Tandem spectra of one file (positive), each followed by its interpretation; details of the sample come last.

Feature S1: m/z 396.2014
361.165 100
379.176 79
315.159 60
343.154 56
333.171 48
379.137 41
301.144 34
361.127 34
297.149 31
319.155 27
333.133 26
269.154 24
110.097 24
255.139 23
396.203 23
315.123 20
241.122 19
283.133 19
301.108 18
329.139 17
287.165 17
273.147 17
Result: Ion formula C20H30NO7+; adduct and structure open. Observed at 6.4 min.

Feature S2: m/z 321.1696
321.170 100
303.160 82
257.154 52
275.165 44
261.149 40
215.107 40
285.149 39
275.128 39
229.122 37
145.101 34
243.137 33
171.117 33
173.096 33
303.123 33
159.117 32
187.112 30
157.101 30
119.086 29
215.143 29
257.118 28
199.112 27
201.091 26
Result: Ion formula C18H25O5+; adduct and structure open. Observed at 6.4 min.

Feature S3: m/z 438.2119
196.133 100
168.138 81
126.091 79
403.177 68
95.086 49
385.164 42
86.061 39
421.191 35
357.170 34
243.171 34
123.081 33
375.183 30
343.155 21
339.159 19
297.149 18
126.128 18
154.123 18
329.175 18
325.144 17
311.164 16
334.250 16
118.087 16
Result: Ion formula C22H32NO8+; adduct and structure open. Observed at 6.4 min.

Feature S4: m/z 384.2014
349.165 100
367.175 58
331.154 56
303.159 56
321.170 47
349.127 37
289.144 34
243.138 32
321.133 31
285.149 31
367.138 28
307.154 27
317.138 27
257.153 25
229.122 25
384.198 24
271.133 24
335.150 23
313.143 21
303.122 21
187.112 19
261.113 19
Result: Ion C19H30NO7+, likely [M+NH4]+ of C19H26O7; structure open. Observed at 6.4 min.

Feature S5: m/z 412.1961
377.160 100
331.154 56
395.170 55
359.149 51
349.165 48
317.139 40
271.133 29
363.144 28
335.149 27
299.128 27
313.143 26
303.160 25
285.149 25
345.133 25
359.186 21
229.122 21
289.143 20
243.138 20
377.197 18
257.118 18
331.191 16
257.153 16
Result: Ion C20H30NO8+, likely [M+NH4]+ of C20H26O8; structure open. Observed at 6.4 min.

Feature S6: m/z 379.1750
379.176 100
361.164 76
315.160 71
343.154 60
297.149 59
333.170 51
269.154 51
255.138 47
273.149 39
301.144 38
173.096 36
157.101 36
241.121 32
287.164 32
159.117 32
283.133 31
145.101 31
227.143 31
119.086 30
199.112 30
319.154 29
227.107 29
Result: Ion formula C20H27O7+; adduct and structure open. Observed at 6.4 min.

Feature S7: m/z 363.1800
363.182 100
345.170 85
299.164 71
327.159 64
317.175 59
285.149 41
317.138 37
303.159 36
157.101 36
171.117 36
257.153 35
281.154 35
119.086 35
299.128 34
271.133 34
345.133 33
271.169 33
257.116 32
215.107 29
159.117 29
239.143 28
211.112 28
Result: Ion formula C20H27O6+; adduct and structure open. Observed at 6.4 min.

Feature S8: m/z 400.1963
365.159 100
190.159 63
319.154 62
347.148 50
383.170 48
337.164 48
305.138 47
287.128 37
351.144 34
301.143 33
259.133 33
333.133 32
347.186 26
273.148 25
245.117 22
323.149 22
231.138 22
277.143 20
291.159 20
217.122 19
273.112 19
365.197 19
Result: Ion formula C19H30NO8+; adduct and structure open. Observed at 6.4 min.

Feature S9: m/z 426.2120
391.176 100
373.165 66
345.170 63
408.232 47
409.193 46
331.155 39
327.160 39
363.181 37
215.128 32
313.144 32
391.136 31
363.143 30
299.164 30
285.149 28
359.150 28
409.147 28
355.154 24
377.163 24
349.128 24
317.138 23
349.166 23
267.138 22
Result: Ion C21H32NO8+, likely [M+NH4]+ of C21H28O8; structure open. Observed at 6.4 min.

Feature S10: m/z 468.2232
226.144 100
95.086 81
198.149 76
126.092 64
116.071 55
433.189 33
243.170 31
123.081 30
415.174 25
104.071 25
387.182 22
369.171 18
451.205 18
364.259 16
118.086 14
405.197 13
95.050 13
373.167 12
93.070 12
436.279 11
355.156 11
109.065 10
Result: Ion formula C23H34NO9+; adduct and structure open. Observed at 6.4 min.

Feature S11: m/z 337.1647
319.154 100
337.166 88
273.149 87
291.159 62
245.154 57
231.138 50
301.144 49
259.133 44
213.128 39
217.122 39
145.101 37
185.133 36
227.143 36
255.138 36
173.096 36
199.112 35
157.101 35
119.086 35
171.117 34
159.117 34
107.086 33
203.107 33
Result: Ion formula C18H25O6+; adduct and structure open. Observed at 6.4 min.

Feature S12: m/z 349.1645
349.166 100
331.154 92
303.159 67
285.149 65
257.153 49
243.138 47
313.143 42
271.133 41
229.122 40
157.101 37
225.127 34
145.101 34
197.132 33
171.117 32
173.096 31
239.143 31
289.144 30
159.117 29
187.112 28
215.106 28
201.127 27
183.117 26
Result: Ion formula C19H25O6+; adduct and structure open. Observed at 6.4 min.

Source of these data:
Source given for the study: environmental samples
Acquired on: Q Exactive
Preparation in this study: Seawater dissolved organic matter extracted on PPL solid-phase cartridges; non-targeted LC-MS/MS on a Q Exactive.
Extract: PPL solid-phase extraction
Material: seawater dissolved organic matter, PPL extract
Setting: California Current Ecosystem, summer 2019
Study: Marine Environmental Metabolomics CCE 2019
